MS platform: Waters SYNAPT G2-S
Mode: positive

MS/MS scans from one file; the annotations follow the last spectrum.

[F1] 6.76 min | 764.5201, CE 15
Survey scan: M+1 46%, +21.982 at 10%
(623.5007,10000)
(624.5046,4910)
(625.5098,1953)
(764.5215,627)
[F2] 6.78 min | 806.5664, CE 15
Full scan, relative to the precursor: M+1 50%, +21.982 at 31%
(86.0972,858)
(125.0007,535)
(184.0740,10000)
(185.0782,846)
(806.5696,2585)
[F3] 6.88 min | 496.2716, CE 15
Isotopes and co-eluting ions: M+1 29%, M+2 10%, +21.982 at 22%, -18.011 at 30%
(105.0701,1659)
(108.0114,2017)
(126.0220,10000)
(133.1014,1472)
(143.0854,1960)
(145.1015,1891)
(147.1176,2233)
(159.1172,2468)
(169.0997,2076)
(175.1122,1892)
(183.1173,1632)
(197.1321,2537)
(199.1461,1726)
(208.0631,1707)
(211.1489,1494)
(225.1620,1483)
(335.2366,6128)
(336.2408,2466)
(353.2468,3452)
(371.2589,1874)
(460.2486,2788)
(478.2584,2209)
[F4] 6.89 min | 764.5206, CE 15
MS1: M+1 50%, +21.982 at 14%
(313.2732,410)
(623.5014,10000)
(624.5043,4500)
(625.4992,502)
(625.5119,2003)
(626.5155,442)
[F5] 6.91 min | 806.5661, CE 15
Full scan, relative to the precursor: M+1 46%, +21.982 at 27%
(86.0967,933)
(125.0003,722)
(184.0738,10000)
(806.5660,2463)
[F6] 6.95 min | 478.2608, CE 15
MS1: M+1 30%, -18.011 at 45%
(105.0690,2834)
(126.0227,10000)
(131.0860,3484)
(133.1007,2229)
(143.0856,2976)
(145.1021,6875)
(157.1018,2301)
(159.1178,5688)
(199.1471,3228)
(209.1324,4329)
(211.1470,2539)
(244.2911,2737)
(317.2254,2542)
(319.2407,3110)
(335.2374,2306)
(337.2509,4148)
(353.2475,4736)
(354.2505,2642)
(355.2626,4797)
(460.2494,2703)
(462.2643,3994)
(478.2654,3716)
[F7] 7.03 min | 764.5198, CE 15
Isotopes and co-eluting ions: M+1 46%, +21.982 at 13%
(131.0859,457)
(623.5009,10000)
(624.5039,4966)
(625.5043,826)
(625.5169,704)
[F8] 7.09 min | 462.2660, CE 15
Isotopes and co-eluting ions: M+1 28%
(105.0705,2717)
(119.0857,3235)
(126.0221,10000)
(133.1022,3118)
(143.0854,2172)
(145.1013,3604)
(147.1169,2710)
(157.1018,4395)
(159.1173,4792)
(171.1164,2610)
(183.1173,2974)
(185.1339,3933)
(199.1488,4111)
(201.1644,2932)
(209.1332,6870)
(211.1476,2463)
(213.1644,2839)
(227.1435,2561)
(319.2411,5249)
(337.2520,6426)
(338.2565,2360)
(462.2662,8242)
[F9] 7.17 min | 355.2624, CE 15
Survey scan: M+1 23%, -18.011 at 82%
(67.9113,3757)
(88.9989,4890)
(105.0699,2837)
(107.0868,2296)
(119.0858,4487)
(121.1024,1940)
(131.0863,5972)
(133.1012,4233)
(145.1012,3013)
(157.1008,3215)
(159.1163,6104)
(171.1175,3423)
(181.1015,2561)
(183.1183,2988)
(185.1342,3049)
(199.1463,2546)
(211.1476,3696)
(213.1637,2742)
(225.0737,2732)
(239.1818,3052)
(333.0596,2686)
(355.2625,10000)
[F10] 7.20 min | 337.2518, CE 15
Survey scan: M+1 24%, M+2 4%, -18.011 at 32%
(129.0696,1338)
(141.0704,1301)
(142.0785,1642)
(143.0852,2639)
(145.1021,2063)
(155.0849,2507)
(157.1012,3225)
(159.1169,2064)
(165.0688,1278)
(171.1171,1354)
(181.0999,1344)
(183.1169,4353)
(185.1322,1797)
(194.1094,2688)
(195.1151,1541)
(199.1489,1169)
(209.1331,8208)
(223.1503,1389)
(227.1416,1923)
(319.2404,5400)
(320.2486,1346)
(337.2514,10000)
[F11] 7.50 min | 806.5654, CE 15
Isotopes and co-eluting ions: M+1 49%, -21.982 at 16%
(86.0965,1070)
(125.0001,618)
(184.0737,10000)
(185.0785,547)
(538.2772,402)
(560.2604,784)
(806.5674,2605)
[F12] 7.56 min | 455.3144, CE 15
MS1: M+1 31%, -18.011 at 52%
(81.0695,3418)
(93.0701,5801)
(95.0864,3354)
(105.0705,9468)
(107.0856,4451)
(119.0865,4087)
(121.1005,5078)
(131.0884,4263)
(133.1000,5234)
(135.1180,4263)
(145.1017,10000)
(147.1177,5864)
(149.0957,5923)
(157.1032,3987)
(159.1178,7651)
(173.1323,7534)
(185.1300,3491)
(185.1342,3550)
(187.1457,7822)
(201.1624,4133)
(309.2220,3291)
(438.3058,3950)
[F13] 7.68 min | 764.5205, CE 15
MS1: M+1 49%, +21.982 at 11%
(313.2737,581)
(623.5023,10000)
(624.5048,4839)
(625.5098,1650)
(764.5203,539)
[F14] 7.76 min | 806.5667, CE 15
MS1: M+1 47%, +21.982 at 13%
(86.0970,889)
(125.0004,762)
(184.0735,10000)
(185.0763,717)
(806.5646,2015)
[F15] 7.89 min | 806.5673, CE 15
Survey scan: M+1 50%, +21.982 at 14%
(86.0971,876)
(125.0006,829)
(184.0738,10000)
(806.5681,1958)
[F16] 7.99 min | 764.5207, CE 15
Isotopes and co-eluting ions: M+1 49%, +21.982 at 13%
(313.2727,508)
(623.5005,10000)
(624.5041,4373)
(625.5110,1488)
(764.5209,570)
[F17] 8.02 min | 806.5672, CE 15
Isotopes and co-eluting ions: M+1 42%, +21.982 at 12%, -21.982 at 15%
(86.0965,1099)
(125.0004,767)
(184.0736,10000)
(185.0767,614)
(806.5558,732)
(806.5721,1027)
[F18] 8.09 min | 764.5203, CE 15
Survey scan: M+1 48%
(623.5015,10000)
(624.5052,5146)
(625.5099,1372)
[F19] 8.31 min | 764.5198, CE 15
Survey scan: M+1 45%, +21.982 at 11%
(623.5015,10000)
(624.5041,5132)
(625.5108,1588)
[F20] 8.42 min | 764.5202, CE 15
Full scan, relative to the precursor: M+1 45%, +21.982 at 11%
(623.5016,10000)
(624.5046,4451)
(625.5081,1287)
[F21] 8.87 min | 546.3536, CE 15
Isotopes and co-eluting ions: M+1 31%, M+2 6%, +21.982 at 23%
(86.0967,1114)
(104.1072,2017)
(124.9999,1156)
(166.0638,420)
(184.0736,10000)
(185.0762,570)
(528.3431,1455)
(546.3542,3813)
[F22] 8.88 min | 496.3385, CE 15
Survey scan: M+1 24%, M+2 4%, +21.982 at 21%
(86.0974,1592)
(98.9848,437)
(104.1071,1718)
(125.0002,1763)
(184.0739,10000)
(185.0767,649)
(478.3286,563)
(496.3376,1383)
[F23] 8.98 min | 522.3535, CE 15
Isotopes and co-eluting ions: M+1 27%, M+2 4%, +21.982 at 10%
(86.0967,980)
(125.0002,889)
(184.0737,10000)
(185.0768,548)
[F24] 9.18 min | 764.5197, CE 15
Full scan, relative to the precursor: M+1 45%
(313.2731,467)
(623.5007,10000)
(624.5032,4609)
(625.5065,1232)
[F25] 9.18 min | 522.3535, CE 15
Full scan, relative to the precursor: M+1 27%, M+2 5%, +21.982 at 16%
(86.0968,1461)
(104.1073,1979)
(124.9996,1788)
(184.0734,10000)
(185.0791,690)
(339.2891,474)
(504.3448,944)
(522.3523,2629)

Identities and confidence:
F1 (764.5201): phosphatidylethanolamine; PE 38:6; C43H74NO8P; [M+H]+. Sum composition; the individual chains are not resolved.
F2 (806.5664): PC 38:6, C46H80NO8P, [M+H]+; phosphatidylcholine by its class-specific fragments.
Annotated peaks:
- m/z 806.5696 C46H81NO8P+ (precursor)
- m/z 184.0740 C5H15NO4P+
- m/z 125.0007 C2H6O4P+
- m/z 86.0972 C5H12N+
F3 (496.2716): Ion formula C26H42NO6S+; adduct and structure open. Likely class: Steroids and steroid derivatives.
Annotated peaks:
- m/z 371.2589 C24H35O3+ loss of C2H7NO3S
- m/z 353.2468 C24H33O2+ loss of C2H9NO4S
- m/z 335.2366 C24H31O+ loss of C2H11NO5S
- m/z 211.1489 C16H19+
- m/z 208.0631 C7H14NO4S+
- m/z 197.1321 C15H17+
- m/z 183.1173 C14H15+
- m/z 175.1122 C12H15O+
- m/z 159.1172 C12H15+
- m/z 147.1176 C11H15+
- m/z 145.1015 C11H13+
- m/z 143.0854 C11H11+
- m/z 133.1014 C10H13+
- m/z 126.0220 C2H8NO3S+
- m/z 108.0114 C2H6NO2S+
- m/z 105.0701 C8H9+
F4 (764.5206): Fragments are those of a phosphatidylethanolamine. Mass fits PE 38:6, C43H74NO8P, as [M+H]+. Only the total of carbons and double bonds is known.
Annotated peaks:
- m/z 625.4992 C37H70O5P+ loss of C6H5NO3
- m/z 313.2732 C19H37O3+
F5 (806.5661): Level 3: PC 38:6 | C46H80NO8P | [M+H]+.
Annotated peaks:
- m/z 806.5660 C46H81NO8P+ (precursor)
- m/z 184.0738 C5H15NO4P+
- m/z 125.0003 C2H6O4P+
- m/z 86.0967 C5H12N+
F6 (478.2608): Ion formula C26H40NO5S+; adduct and structure open.
Annotated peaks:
- m/z 478.2654 C26H40NO5S+ (precursor)
- m/z 355.2626 C24H35O2+ loss of C2H5NO3S
- m/z 353.2475 C24H33O2+ loss of C2H7NO3S
- m/z 335.2374 C24H31O+ loss of C2H9NO4S
- m/z 317.2254 C24H29+ loss of C2H11NO5S
- m/z 209.1324 C16H17+
- m/z 159.1178 C12H15+
- m/z 157.1018 C12H13+
- m/z 145.1021 C11H13+
- m/z 143.0856 C11H11+
- m/z 133.1007 C10H13+
- m/z 131.0860 C10H11+
- m/z 126.0227 C2H8NO3S+
F7 (764.5198): phosphatidylethanolamine; PE 38:6; C43H74NO8P; [M+H]+. Sum composition; the individual chains are not resolved.
Annotated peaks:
- m/z 625.5169 C41H69O4+ loss of C2H6NO4P
- m/z 131.0859 C10H11+
F8 (462.2660): Ion formula probably C26H40NO4S+.
Annotated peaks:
- m/z 462.2662 C26H40NO4S+ (precursor)
- m/z 337.2520 C24H33O+ loss of C2H7NO3S
- m/z 319.2411 C24H31+ loss of C2H9NO4S
- m/z 227.1435 C16H19O+
- m/z 213.1644 C16H21+
- m/z 211.1476 C16H19+
- m/z 209.1332 C16H17+
- m/z 201.1644 C15H21+
- m/z 199.1488 C15H19+
- m/z 185.1339 C14H17+
- m/z 183.1173 C14H15+
- m/z 171.1164 C13H15+
- m/z 159.1173 C12H15+
- m/z 157.1018 C12H13+
- m/z 147.1169 C11H15+
- m/z 145.1013 C11H13+
- m/z 143.0854 C11H11+
- m/z 133.1022 C10H13+
- m/z 126.0221 C2H8NO3S+
- m/z 119.0857 C9H11+
- m/z 105.0705 C8H9+
F9 (355.2624): Ion formula C24H35O2+; adduct and structure open.
Annotated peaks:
- m/z 355.2625 C24H35O2+ (precursor)
- m/z 213.1637 C16H21+ loss of C8H14O2
- m/z 211.1476 C16H19+ loss of C8H16O2
- m/z 183.1183 C14H15+ loss of C10H20O2
- m/z 181.1015 C14H13+ loss of C10H22O2
- m/z 171.1175 C13H15+ loss of C11H20O2
- m/z 159.1163 C12H15+ loss of C12H20O2
- m/z 157.1008 C12H13+ loss of C12H22O2
- m/z 145.1012 C11H13+
- m/z 133.1012 C10H13+
- m/z 131.0863 C10H11+
- m/z 121.1024 C9H13+
- m/z 119.0858 C9H11+
- m/z 107.0868 C8H11+
- m/z 105.0699 C8H9+
Chance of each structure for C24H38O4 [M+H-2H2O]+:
- Apocholic acid, CC(CCC(=O)O)C1CCC2=C3CCC4CC(O)CCC4(C)C3CC(O)C21C: 0.15
- 7alpha-hydroxy-3-oxo-5beta-cholan-24-oate, CC(CCC(=O)O)C1CCC2C3C(O)CC4CC(=O)CCC4(C)C3CCC12C: 0.10
- other: 0.75
F10 (337.2518): Ion formula C24H33O+; adduct and structure open. This ion alone may not settle the call. Confidence 0.98.
Annotated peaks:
- m/z 337.2514 C24H33O+ (precursor)
- m/z 209.1331 C16H17+ loss of C8H16O
- m/z 199.1489 C15H19+ loss of C9H14O
- m/z 194.1094 C15H14+•
- m/z 185.1322 C14H17+ loss of C10H16O
- m/z 183.1169 C14H15+ loss of C10H18O
- m/z 171.1171 C13H15+ loss of C11H18O
- m/z 159.1169 C12H15+ loss of C12H18O
- m/z 157.1012 C12H13+ loss of C12H20O
- m/z 145.1021 C11H13+ loss of C13H20O
- m/z 143.0852 C11H11+ loss of C13H22O
- m/z 142.0785 C11H10+•
- m/z 141.0704 C11H9+ loss of C13H24O
- m/z 129.0696 C10H9+
F11 (806.5654): Level 3: PC 38:6 | C46H80NO8P | [M+H]+. Only the total of carbons and double bonds is known.
Annotated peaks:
- m/z 806.5674 C46H81NO8P+ (precursor)
- m/z 184.0737 C5H15NO4P+
- m/z 125.0001 C2H6O4P+
- m/z 86.0965 C5H12N+
F12 (455.3144): Ion formula C29H43O4+; adduct and structure open.
Annotated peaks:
- m/z 309.2220 C22H29O+ loss of C7H14O3
- m/z 173.1323 C13H17+
- m/z 159.1178 C12H15+
- m/z 149.0957 C10H13O+
- m/z 147.1177 C11H15+
- m/z 145.1017 C11H13+
- m/z 135.1180 C10H15+
- m/z 121.1005 C9H13+
- m/z 119.0865 C9H11+
- m/z 107.0856 C8H11+
- m/z 105.0705 C8H9+
- m/z 95.0864 C7H11+
- m/z 93.0701 C7H9+
- m/z 81.0695 C6H9+
F13 (764.5205): Lipid: PE 38:6 (C43H74NO8P, [M+H]+).
Annotated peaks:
- m/z 764.5203 C43H75NO8P+ (precursor)
- m/z 313.2737 C19H37O3+
F14 (806.5667): Lipid: PC 38:6 (C46H80NO8P, [M+H]+).
Annotated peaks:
- m/z 806.5646 C46H81NO8P+ (precursor)
- m/z 184.0735 C5H15NO4P+
- m/z 125.0004 C2H6O4P+
- m/z 86.0970 C5H12N+
F15 (806.5673): phosphatidylcholine; PC 38:6; C46H80NO8P; [M+H]+.
Annotated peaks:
- m/z 806.5681 C46H81NO8P+ (precursor)
- m/z 184.0738 C5H15NO4P+
- m/z 125.0006 C2H6O4P+
- m/z 86.0971 C5H12N+
F16 (764.5207): Lipid: PE 38:6 (C43H74NO8P, [M+H]+). Only the total of carbons and double bonds is known.
Annotated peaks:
- m/z 764.5209 C43H75NO8P+ (precursor)
- m/z 313.2727 C19H37O3+
F17 (806.5672): Level 3: PC 38:6 | C46H80NO8P | [M+H]+.
Annotated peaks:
- m/z 806.5721 C46H81NO8P+ (precursor)
- m/z 184.0736 C5H15NO4P+
- m/z 125.0004 C2H6O4P+
- m/z 86.0965 C5H12N+
F18 (764.5203): Level 3: PE 38:6 | C43H74NO8P | [M+H]+.
F19 (764.5198): Lipid: PE 38:6 (C43H74NO8P, [M+H]+).
F20 (764.5202): Fragments are those of a phosphatidylethanolamine. Mass fits PE 38:6, C43H74NO8P, as [M+H]+.
F21 (546.3536): lysophosphatidylcholine; LPC 20:3; C28H52NO7P; [M+H]+. The chain is known only by its carbons and double bonds.
Annotated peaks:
- m/z 546.3542 C28H53NO7P+ (precursor)
- m/z 528.3431 C28H51NO6P+ loss of H2O
- m/z 184.0736 C5H15NO4P+
- m/z 166.0638 C5H13NO3P+
- m/z 124.9999 C2H6O4P+
- m/z 104.1072 C5H14NO+
- m/z 86.0967 C5H12N+
F22 (496.3385): [M+H]+ of LPC 16:0, C24H50NO7P (rule-based lipid annotation). The spectrum gives chain length, not branching or attachment site.
Annotated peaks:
- m/z 496.3376 C24H51NO7P+ (precursor)
- m/z 478.3286 C24H49NO6P+ loss of H2O
- m/z 184.0739 C5H15NO4P+
- m/z 125.0002 C2H6O4P+
- m/z 104.1071 C5H14NO+
- m/z 98.9848 H4O4P+
- m/z 86.0974 C5H12N+
F23 (522.3535): Ion formula C26H53NO7P+; adduct and structure open. Likely class: Glycerophospholipids.
Annotated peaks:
- m/z 184.0737 C5H15NO4P+
- m/z 125.0002 C2H6O4P+
- m/z 86.0967 C5H12N+
F24 (764.5197): Fragments are those of a phosphatidylethanolamine. Mass fits PE 38:6, C43H74NO8P, as [M+H]+. Only the total of carbons and double bonds is known.
Annotated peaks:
- m/z 313.2731 C19H37O3+
F25 (522.3535): Level 3: LPC 18:1 | C26H52NO7P | [M+H]+.
Annotated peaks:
- m/z 522.3523 C26H53NO7P+ (precursor)
- m/z 504.3448 C26H51NO6P+ loss of H2O
- m/z 339.2891 C21H39O3+ loss of C5H14NO4P
- m/z 184.0734 C5H15NO4P+
- m/z 124.9996 C2H6O4P+
- m/z 104.1073 C5H14NO+
- m/z 86.0968 C5H12N+
